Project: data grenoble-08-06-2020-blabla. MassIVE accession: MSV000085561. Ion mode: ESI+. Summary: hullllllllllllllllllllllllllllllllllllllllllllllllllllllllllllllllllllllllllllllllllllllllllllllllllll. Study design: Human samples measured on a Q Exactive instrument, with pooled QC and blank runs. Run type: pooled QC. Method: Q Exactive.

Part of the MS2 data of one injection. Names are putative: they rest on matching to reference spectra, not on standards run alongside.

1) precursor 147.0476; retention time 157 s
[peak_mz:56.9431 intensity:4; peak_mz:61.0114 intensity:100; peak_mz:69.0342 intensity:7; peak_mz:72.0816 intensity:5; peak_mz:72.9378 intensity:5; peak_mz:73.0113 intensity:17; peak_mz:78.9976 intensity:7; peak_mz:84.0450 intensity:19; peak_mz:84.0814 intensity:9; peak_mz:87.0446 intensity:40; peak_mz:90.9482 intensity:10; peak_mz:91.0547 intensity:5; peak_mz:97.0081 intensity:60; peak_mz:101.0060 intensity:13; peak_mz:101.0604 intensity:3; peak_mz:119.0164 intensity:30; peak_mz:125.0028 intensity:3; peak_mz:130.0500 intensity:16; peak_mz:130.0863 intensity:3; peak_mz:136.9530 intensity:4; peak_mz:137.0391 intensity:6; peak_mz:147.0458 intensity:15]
Composition C6H11O2S+; not identified further. Another ion of the same compound would help confirm this. Confidence 0.95.
Annotated peaks: 119.0164: C4H7O2S+ | 101.0060: C4H5OS+ | 87.0446: C4H7O2+ | 73.0113: C3H5S+ | 69.0342: C4H5O+ | 61.0114: C2H5S+

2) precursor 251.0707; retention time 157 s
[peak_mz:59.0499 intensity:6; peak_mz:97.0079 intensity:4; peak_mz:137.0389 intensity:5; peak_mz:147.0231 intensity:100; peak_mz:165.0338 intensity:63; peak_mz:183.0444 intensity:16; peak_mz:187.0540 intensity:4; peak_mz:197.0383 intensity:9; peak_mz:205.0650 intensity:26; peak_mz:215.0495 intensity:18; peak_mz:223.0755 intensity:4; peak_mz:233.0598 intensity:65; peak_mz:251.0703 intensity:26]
Precursor ion composition C16H11O3+; no structure assigned.
Annotated peaks: 251.0703: precursor | 233.0598: C16H9O2+ | 205.0650: C15H9O+ | 183.0444: C12H7O2+

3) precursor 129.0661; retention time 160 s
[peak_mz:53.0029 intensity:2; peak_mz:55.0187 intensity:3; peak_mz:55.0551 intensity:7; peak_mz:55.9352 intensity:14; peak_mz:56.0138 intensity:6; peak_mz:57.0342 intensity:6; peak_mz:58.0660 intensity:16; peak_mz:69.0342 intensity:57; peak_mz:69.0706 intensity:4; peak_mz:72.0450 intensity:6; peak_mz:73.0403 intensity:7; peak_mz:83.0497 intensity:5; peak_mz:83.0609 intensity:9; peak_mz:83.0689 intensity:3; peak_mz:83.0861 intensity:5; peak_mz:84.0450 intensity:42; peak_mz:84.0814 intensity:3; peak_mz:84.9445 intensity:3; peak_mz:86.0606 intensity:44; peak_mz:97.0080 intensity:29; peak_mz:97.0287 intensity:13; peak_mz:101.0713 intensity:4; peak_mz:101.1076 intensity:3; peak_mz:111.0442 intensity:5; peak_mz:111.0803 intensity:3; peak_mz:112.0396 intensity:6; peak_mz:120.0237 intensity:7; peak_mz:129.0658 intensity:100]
C5H8N2O2, [M+H]+: 5,6-dihydro thymine or an isomer (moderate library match). O=C1NCC(C)C(=O)N1.
Annotated peaks: 129.0658: precursor | 112.0396: C5H6NO2+ | 101.0713: C4H9N2O+ | 86.0606: C4H8NO+ | 84.0450: C4H6NO+ | 73.0403: C2H5N2O+ | 69.0342: C4H5O+ | 58.0660: C3H8N+ | 56.0138: C2H2NO+
